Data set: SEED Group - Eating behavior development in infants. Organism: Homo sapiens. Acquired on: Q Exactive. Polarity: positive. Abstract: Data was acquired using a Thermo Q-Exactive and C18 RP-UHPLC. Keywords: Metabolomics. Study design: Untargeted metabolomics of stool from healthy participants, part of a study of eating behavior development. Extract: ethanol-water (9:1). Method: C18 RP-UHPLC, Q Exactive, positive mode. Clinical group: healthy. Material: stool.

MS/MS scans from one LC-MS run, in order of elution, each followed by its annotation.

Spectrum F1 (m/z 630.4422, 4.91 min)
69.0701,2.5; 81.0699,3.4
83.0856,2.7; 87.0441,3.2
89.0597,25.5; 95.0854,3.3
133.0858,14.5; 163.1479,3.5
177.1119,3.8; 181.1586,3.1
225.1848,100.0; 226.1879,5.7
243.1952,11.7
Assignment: Ion C30H64NO12+, likely [M+NH4]+ of C30H60O12; structure open. Class: Fatty Acyls. (p = 0.96).
Annotated peaks: 89.0597 C4H9O2+; 225.1848 C14H25O2+; 243.1952 C14H27O3+

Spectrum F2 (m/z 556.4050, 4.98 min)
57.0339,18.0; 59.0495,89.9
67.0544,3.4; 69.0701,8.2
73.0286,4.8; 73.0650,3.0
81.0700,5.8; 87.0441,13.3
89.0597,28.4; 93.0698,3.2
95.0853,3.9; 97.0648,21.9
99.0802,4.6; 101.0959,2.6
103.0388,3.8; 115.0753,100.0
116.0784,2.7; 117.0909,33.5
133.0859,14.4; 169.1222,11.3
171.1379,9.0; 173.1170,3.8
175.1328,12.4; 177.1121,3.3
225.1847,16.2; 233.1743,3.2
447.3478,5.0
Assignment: Ion C27H58NO10+, likely [M+NH4]+ of C27H54O10; structure open. Class: Organooxygen compounds. (p = 0.90).
Structure candidates for C27H54O10 [M+NH4]+, most likely first: CC(O)COC(C)COC(C)COC(C)COC(C)COC(C)COC(C)COC(C)COCC1CO1 (in silico) 0.11; CC(CO)OCC(C)OCC(C)OCC(C)OCC(C)OCC(C)OCC(C)OCC(C)OCC1CO1 (in silico) 0.03; none of these 0.86
Annotated peaks: 57.0339 C3H5O+; 59.0495 C3H7O+; 69.0701 C5H9+; 73.0286 C3H5O2+; 81.0700 C6H9+; 87.0441 C4H7O2+; 89.0597 C4H9O2+; 97.0648 C6H9O+; 99.0802 C6H11O+; 115.0753 C6H11O2+; 117.0909 C6H13O2+; 169.1222 C10H17O2+; 171.1379 C10H19O2+; 175.1328 C9H19O3+; 225.1847 C14H25O2+

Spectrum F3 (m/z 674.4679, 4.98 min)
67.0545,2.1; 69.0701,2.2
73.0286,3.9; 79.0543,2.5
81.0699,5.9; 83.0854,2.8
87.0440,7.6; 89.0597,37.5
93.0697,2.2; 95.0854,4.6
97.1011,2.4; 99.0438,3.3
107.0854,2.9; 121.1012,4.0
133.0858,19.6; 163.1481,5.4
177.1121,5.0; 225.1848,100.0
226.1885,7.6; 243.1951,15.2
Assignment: Ion C32H68NO13+, likely [M+NH4]+ of C32H64O13; structure open. Class: Fatty Acyls. (p = 0.98).
Structure candidates for C32H64O13 [M+NH4]+, most likely first: O=C(CCCCCCCCCCCO)OCCOCCOCCOCCOCCOCCOCCOCCOCCOCCO (in silico) 0.12; O=C(O)CCCCCCCCCCCOCCOCCOCCOCCOCCOCCOCCOCCOCCOCCO (in silico) 0.03; none of these 0.85
Annotated peaks: 81.0699 C6H9+; 87.0440 C4H7O2+; 89.0597 C4H9O2+; 95.0854 C7H11+; 163.1481 C12H19+; 177.1121 C8H17O4+; 225.1848 C14H25O2+; 243.1951 C14H27O3+

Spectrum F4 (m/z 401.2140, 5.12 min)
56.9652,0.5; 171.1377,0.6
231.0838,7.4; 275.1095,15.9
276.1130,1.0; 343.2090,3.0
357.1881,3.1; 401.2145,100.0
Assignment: Ion C18H34NaO8+, likely [M+Na]+ of C18H34O8; structure open. Class: Carboxylic acids and derivatives. (p = 0.99).
Structure candidates for C18H34O8 [M+Na]+, most likely first: CCCCCCCC(=O)OCCOCCOCCOCCOCC(=O)O 0.48; CCCCC(CC)C(=O)OCCOCCOCCOCCOCC(=O)O 0.25; none of these 0.27
Annotated peaks: 231.0838 C8H16NaO6+; 275.1095 C10H20NaO7+; 343.2090 C16H32NaO6+ loss of C2H2O2; 357.1881 C16H30NaO7+ loss of C2H4O; 401.2145 precursor

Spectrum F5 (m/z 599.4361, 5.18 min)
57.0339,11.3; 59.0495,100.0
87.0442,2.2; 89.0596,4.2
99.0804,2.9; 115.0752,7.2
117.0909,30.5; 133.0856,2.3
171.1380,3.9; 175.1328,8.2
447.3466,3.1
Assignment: [M+H]+, C30H62O11, CC(O)COC(C)COC(C)COC(C)COC(C)COC(C)COC(C)COC(C)COC(C)COC(C)CO, PPG (10) [level 2]. Belongs to Organic oxygen compounds / Organooxygen compounds.
Annotated peaks: 57.0339 C3H5O+; 59.0495 C3H7O+; 99.0804 C6H11O+; 115.0752 C6H11O2+; 117.0909 C6H13O2+; 175.1328 C9H19O3+

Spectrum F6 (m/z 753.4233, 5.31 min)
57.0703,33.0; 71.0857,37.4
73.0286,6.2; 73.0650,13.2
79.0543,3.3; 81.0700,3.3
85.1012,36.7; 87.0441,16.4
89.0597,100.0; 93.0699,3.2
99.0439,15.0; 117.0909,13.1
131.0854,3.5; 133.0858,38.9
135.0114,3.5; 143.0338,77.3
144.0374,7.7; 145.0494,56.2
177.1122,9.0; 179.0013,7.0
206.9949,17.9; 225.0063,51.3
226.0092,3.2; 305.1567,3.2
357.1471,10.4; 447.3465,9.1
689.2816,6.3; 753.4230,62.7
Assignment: Ion C34H66NaO16+, likely [M+Na]+ of C34H66O16; structure open. Class: Carboxylic acids and derivatives. This ion alone may not settle the call. (p = 0.92).
Annotated peaks: 57.0703 C4H9+; 71.0857 C5H11+; 73.0286 C3H5O2+; 73.0650 C4H9O+; 85.1012 C6H13+; 87.0441 C4H7O2+; 89.0597 C4H9O2+; 99.0439 C5H7O2+; 117.0909 C6H13O2+; 143.0338 C6H7O4+; 145.0494 C6H9O4+; 177.1122 C8H17O4+; 447.3465 C26H48NaO4+; 753.4230 precursor

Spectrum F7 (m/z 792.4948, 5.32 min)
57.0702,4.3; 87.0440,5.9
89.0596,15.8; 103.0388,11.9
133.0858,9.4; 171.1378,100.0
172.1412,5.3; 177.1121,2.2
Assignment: Ion C36H74NO17+, likely [M+NH4]+ of C36H70O17; structure open. Class: Carboxylic acids and derivatives. (p = 0.95).
Annotated peaks: 57.0702 C4H9+; 87.0440 C4H7O2+; 89.0596 C4H9O2+; 103.0388 C4H7O3+; 171.1378 C10H19O2+

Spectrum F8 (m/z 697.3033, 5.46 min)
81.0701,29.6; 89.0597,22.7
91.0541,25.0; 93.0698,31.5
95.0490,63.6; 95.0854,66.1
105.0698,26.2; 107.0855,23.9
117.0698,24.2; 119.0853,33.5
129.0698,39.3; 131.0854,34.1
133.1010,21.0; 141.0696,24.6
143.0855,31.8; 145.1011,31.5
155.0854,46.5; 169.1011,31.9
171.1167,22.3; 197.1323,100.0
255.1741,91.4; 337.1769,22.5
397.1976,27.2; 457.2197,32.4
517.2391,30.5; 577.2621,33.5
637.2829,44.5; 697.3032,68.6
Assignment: Ion C27H54O18P+; neutral C27H53O18P, RDBE 2; structure open.
Annotated peaks: 81.0701 C6H9+; 89.0597 C4H9O2+; 91.0541 C7H7+; 93.0698 C7H9+; 95.0490 C6H7O+; 95.0854 C7H11+; 105.0698 C8H9+; 107.0855 C8H11+; 117.0698 C9H9+; 119.0853 C9H11+; 129.0698 C10H9+; 131.0854 C10H11+; 141.0696 C11H9+; 143.0855 C11H11+; 145.1011 C11H13+; 155.0854 C12H11+; 169.1011 C13H13+; 171.1167 C13H15+; 197.1323 C15H17+; 255.1741 C18H23O+; 337.1769 C15H30O6P+; 397.1976 C17H34O8P+; 457.2197 C19H38O10P+; 517.2391 C21H42O12P+; 577.2621 C23H46O14P+; 637.2829 C25H50O16P+ loss of C2H4O2; 697.3032 precursor

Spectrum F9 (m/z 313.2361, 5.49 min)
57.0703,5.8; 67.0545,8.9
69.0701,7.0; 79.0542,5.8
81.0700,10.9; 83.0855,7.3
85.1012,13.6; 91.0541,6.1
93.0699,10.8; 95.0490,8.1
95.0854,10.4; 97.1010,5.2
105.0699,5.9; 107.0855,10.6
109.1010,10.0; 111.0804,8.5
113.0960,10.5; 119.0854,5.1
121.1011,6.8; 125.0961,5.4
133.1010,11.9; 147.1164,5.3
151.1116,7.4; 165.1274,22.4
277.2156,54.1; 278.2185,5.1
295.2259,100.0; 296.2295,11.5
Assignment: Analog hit: FA 18:2;O3 | [M+H-H2O]+ | delta +2.0157 | +H2. Ion formula C18H33O4+. The scaffold is a hypothesis.
Annotated peaks: 57.0703 C4H9+; 67.0545 C5H7+; 69.0701 C5H9+; 79.0542 C6H7+; 81.0700 C6H9+; 83.0855 C6H11+; 85.1012 C6H13+; 91.0541 C7H7+; 93.0699 C7H9+; 95.0490 C6H7O+; 95.0854 C7H11+; 97.1010 C7H13+; 105.0699 C8H9+; 107.0855 C8H11+; 109.1010 C8H13+; 111.0804 C7H11O+; 113.0960 C7H13O+; 119.0854 C9H11+; 121.1011 C9H13+; 125.0961 C8H13O+; 147.1164 C11H15+; 151.1116 C10H15O+; 165.1274 C11H17O+; 277.2156 C18H29O2+ loss of 2 H2O; 295.2259 C18H31O3+ loss of H2O

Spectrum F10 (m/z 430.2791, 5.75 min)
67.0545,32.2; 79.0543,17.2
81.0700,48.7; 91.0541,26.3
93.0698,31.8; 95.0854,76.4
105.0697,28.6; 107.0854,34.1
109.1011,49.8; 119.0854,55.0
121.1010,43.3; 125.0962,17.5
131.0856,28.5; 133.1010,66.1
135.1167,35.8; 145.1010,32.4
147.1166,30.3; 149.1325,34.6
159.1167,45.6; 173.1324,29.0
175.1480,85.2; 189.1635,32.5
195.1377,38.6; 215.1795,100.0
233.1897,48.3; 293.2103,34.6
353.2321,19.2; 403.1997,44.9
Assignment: Ion C22H40NO7+, likely [M+NH4]+ of C22H36O7; structure open. (p = 0.97).
Annotated peaks: 67.0545 C5H7+; 79.0543 C6H7+; 81.0700 C6H9+; 91.0541 C7H7+; 93.0698 C7H9+; 95.0854 C7H11+; 105.0697 C8H9+; 107.0854 C8H11+; 109.1011 C8H13+; 119.0854 C9H11+; 121.1010 C9H13+; 125.0962 C8H13O+; 131.0856 C10H11+; 135.1167 C10H15+; 145.1010 C11H13+; 147.1166 C11H15+; 149.1325 C11H17+; 159.1167 C12H15+; 173.1324 C13H17+; 175.1480 C13H19+; 189.1635 C14H21+; 195.1377 C12H19O2+; 215.1795 C16H23+; 233.1897 C16H25O+; 293.2103 C18H29O3+; 353.2321 C20H33O5+ loss of C2H7NO2

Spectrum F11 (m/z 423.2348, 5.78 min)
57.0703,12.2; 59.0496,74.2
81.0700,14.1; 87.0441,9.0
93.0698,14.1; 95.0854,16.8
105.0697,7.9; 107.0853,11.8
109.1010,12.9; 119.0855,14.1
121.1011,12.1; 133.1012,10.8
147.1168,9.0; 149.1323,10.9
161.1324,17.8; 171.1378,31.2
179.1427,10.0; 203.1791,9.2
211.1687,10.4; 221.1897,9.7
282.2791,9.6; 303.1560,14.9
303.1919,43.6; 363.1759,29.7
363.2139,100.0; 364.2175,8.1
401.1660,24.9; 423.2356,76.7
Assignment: Ion C21H36NaO7+, likely [M+Na]+ of C21H36O7; structure open. (p = 0.92).
Annotated peaks: 57.0703 C4H9+; 59.0496 C3H7O+; 81.0700 C6H9+; 87.0441 C4H7O2+; 93.0698 C7H9+; 95.0854 C7H11+; 105.0697 C8H9+; 107.0853 C8H11+; 109.1010 C8H13+; 119.0855 C9H11+; 121.1011 C9H13+; 147.1168 C11H15+; 149.1323 C11H17+; 161.1324 C12H17+; 171.1378 C10H19O2+; 179.1427 C12H19O+; 203.1791 C15H23+; 211.1687 C13H23O2+; 221.1897 C15H25O+; 303.1560 C16H24NaO4+; 303.1919 C17H28NaO3+; 363.1759 C18H28NaO6+ loss of C3H8O; 363.2139 C19H32NaO5+ loss of C2H4O2; 423.2356 precursor

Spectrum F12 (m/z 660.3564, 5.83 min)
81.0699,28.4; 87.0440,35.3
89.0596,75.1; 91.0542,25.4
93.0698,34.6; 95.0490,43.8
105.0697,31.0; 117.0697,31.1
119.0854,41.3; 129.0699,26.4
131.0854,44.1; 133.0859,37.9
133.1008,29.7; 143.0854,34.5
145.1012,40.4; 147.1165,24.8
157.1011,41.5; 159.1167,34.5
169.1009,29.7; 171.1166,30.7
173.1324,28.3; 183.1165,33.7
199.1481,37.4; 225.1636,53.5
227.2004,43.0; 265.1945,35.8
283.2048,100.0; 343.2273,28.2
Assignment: Ion C32H54NO13+, likely [M+NH4]+ of C32H50O13; structure open. Class: Prenol lipids. (p = 0.95).
Annotated peaks: 81.0699 C6H9+; 87.0440 C4H7O2+; 89.0596 C4H9O2+; 91.0542 C7H7+; 93.0698 C7H9+; 95.0490 C6H7O+; 105.0697 C8H9+; 117.0697 C9H9+; 119.0854 C9H11+; 129.0699 C10H9+; 131.0854 C10H11+; 143.0854 C11H11+; 145.1012 C11H13+; 147.1165 C11H15+; 157.1011 C12H13+; 159.1167 C12H15+; 169.1009 C13H13+; 171.1166 C13H15+; 173.1324 C13H17+; 183.1165 C14H15+; 199.1481 C15H19+; 225.1636 C17H21+; 227.2004 C14H27O2+; 265.1945 C20H25+; 283.2048 C20H27O+; 343.2273 C22H31O3+

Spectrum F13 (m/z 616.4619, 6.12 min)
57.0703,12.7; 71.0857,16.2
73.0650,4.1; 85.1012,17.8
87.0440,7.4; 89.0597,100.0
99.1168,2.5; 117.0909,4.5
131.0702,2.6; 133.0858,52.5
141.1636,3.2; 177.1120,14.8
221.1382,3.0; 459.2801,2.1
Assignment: Ion C30H66NO11+, likely [M+NH4]+ of C30H62O11; structure open. Class: Organooxygen compounds. (p = 0.99).
Structure candidates for C30H62O11 [M+NH4]+, most likely first: CCCCCCCCCCOCCOCCOCCOCCOCCOCCOCCOCCOCCOCCO 0.46; none of these 0.54
Annotated peaks: 57.0703 C4H9+; 71.0857 C5H11+; 73.0650 C4H9O+; 85.1012 C6H13+; 87.0440 C4H7O2+; 89.0597 C4H9O2+; 117.0909 C6H13O2+; 177.1120 C8H17O4+

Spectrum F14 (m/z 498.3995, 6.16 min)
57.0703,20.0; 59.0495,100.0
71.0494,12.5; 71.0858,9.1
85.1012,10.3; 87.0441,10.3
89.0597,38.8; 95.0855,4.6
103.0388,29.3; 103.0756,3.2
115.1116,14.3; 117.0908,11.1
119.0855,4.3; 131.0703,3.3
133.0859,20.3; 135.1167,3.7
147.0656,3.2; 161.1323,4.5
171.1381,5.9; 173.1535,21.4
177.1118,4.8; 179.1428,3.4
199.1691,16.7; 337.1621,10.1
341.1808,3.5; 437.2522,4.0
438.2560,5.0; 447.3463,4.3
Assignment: Ion C25H56NO8+, likely [M+NH4]+ of C25H52O8; structure open. Class: Organooxygen compounds. (p = 0.94).
Structure candidates for C25H52O8 [M+NH4]+, most likely first: CCCCOCC(C)OCC(C)OCC(C)OCC(C)OCC(C)OCC(C)OCC(C)O 0.36; CCCCOC(C)COC(C)COC(C)COC(C)COC(C)COC(C)COC(C)CO 0.07; CCC(C)OCC(C)OCC(C)OCC(C)OCC(C)OCC(C)OCC(C)OCC(C)O 0.05; CC(C)COC(C)COC(C)COC(C)COC(C)COC(C)COC(C)COC(C)CO 0.04; none of these 0.48
Annotated peaks: 57.0703 C4H9+; 59.0495 C3H7O+; 71.0494 C4H7O+; 71.0858 C5H11+; 85.1012 C6H13+; 87.0441 C4H7O2+; 89.0597 C4H9O2+; 95.0855 C7H11+; 103.0388 C4H7O3+; 115.1116 C7H15O+; 117.0908 C6H13O2+; 119.0855 C9H11+; 161.1323 C12H17+; 171.1381 C10H19O2+; 173.1535 C10H21O2+; 177.1118 C8H17O4+; 199.1691 C12H23O2+

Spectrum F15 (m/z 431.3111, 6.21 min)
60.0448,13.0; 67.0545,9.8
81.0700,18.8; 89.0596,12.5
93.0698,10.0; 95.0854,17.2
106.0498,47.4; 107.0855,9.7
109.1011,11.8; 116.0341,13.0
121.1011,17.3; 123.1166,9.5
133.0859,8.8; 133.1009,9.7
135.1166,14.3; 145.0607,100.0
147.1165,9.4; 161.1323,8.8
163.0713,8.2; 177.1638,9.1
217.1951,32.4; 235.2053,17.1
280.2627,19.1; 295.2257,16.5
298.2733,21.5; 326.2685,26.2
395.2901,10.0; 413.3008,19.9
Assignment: Ion C22H43N2O6+, likely [M+H]+ of C22H42N2O6; structure open. Class: Carboxylic acids and derivatives. (p = 1.00).
Annotated peaks: 60.0448 C2H6NO+; 67.0545 C5H7+; 81.0700 C6H9+; 93.0698 C7H9+; 95.0854 C7H11+; 106.0498 C3H8NO3+; 107.0855 C8H11+; 109.1011 C8H13+; 116.0341 C4H6NO3+; 121.1011 C9H13+; 123.1166 C9H15+; 135.1166 C10H15+; 145.0607 C5H9N2O3+; 147.1165 C11H15+; 161.1323 C12H17+; 163.0713 C5H11N2O4+; 177.1638 C13H21+; 217.1951 C16H25+; 235.2053 C16H27O+; 280.2627 C18H34NO+; 295.2257 C18H31O3+; 298.2733 C18H36NO2+; 326.2685 C19H36NO3+; 395.2901 C22H39N2O4+ loss of 2 H2O; 413.3008 C22H41N2O5+ loss of H2O

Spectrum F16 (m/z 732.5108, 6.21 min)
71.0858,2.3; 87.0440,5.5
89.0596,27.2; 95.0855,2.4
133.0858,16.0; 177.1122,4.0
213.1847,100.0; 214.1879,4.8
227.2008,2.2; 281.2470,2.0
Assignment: Ion C35H74NO14+, likely [M+NH4]+ of C35H70O14; structure open. Class: Fatty Acyls. (p = 0.98).
Structure candidates for C35H70O14 [M+NH4]+, most likely first: CCCCCCCCCCC(=O)OCCOCCOCCOCCOCCOCCOCCOCCOCCOCCOCCOCCO (in silico) 0.19; none of these 0.81
Annotated peaks: 87.0440 C4H7O2+; 89.0596 C4H9O2+; 213.1847 C13H25O2+

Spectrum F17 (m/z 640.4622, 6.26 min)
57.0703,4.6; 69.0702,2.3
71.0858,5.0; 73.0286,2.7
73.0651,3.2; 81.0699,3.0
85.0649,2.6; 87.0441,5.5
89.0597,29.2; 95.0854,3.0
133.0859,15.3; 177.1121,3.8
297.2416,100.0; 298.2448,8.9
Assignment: Ion C32H66NO11+, likely [M+NH4]+ of C32H62O11; structure open. (p = 0.94).
Annotated peaks: 57.0703 C4H9+; 71.0858 C5H11+; 87.0441 C4H7O2+; 89.0597 C4H9O2+; 297.2416 C18H33O3+

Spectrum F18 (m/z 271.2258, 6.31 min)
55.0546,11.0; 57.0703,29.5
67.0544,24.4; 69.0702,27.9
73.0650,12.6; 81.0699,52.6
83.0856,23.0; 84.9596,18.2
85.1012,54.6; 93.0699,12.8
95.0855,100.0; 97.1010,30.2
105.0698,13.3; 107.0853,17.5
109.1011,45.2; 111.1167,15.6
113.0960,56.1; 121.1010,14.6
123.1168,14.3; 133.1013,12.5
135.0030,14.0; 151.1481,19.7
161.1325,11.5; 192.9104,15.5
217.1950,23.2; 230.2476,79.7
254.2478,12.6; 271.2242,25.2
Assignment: The ion is C16H31O3+. (p = 0.98).
Annotated peaks: 55.0546 C4H7+; 57.0703 C4H9+; 67.0544 C5H7+; 69.0702 C5H9+; 73.0650 C4H9O+; 81.0699 C6H9+; 83.0856 C6H11+; 85.1012 C6H13+; 93.0699 C7H9+; 95.0855 C7H11+; 97.1010 C7H13+; 105.0698 C8H9+; 107.0853 C8H11+; 109.1011 C8H13+; 111.1167 C8H15+; 113.0960 C7H13O+; 121.1010 C9H13+; 123.1168 C9H15+; 151.1481 C11H19+; 217.1950 C16H25+ loss of 3 H2O; 271.2242 precursor

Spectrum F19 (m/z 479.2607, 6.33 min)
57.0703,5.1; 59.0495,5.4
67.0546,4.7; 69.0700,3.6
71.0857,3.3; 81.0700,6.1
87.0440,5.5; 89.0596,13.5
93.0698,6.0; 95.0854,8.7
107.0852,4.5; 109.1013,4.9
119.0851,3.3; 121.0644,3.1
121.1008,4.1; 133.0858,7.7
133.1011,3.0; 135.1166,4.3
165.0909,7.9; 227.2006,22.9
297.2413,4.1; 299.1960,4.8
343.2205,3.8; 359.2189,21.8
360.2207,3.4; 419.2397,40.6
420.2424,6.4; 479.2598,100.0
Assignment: Ion C24H40NaO8+, likely [M+Na]+ of C24H40O8; structure open. (p = 0.98).
Annotated peaks: 57.0703 C4H9+; 59.0495 C3H7O+; 67.0546 C5H7+; 69.0700 C5H9+; 71.0857 C5H11+; 81.0700 C6H9+; 87.0440 C4H7O2+; 89.0596 C4H9O2+; 93.0698 C7H9+; 95.0854 C7H11+; 107.0852 C8H11+; 109.1013 C8H13+; 119.0851 C9H11+; 121.0644 C8H9O+; 121.1008 C9H13+; 135.1166 C10H15+; 165.0909 C10H13O2+; 227.2006 C14H27O2+; 359.2189 C20H32NaO4+; 419.2397 C22H36NaO6+ loss of C2H4O2; 479.2598 precursor

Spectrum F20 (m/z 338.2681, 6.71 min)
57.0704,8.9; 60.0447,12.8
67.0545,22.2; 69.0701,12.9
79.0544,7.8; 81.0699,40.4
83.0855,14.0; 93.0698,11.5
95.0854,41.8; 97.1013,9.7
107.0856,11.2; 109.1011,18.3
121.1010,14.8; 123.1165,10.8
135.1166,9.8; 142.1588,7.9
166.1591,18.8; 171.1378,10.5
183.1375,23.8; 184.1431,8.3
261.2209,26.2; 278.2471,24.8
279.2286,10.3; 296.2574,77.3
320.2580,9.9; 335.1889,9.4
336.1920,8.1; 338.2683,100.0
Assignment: The ion is C20H36NO3+. (p = 0.99).
Annotated peaks: 57.0704 C4H9+; 60.0447 C2H6NO+; 67.0545 C5H7+; 69.0701 C5H9+; 79.0544 C6H7+; 81.0699 C6H9+; 83.0855 C6H11+; 93.0698 C7H9+; 95.0854 C7H11+; 97.1013 C7H13+; 107.0856 C8H11+; 109.1011 C8H13+; 121.1010 C9H13+; 123.1165 C9H15+; 135.1166 C10H15+; 142.1588 C9H20N+; 166.1591 C11H20N+; 171.1378 C10H19O2+; 183.1375 C11H19O2+; 261.2209 C18H29O+ loss of C2H7NO2; 278.2471 C18H32NO+ loss of C2H4O2; 296.2574 C18H34NO2+ loss of C2H2O; 320.2580 C20H34NO2+ loss of H2O; 338.2683 precursor

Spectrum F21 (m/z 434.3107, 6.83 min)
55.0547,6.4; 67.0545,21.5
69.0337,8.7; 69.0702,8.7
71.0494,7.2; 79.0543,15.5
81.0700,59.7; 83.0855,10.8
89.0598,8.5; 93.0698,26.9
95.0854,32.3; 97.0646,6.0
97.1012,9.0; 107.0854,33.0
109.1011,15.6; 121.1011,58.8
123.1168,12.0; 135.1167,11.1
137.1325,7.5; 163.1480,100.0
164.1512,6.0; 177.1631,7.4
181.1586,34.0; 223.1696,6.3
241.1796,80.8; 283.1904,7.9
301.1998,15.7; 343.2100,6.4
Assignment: Ion C22H44NO7+, likely [M+NH4]+ of C22H40O7; structure open. (p = 0.98).
Annotated peaks: 55.0547 C4H7+; 67.0545 C5H7+; 69.0337 C4H5O+; 69.0702 C5H9+; 71.0494 C4H7O+; 79.0543 C6H7+; 81.0700 C6H9+; 83.0855 C6H11+; 89.0598 C4H9O2+; 93.0698 C7H9+; 95.0854 C7H11+; 97.0646 C6H9O+; 97.1012 C7H13+; 107.0854 C8H11+; 109.1011 C8H13+; 121.1011 C9H13+; 123.1168 C9H15+; 135.1167 C10H15+; 137.1325 C10H17+; 163.1480 C12H19+; 177.1631 C13H21+; 181.1586 C12H21O+; 223.1696 C14H23O2+; 241.1796 C14H25O3+; 301.1998 C16H29O5+

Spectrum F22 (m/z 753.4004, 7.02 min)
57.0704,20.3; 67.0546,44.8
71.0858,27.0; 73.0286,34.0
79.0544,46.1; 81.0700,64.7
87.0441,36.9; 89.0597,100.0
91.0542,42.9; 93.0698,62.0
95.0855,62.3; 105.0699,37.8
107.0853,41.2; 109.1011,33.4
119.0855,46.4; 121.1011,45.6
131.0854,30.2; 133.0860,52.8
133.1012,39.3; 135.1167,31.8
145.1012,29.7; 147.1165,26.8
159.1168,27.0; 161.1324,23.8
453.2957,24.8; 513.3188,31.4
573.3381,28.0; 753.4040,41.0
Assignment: Formula C39H60O14 ([M+H]+), rings plus double bonds: 10. No structure assigned.
Annotated peaks: 57.0704 C4H9+; 67.0546 C5H7+; 71.0858 C5H11+; 73.0286 C3H5O2+; 79.0544 C6H7+; 81.0700 C6H9+; 87.0441 C4H7O2+; 89.0597 C4H9O2+; 91.0542 C7H7+; 93.0698 C7H9+; 95.0855 C7H11+; 105.0699 C8H9+; 107.0853 C8H11+; 109.1011 C8H13+; 119.0855 C9H11+; 121.1011 C9H13+; 131.0854 C10H11+; 135.1167 C10H15+; 145.1012 C11H13+; 147.1165 C11H15+; 159.1168 C12H15+; 161.1324 C12H17+; 513.3188 C31H45O6+; 753.4040 precursor
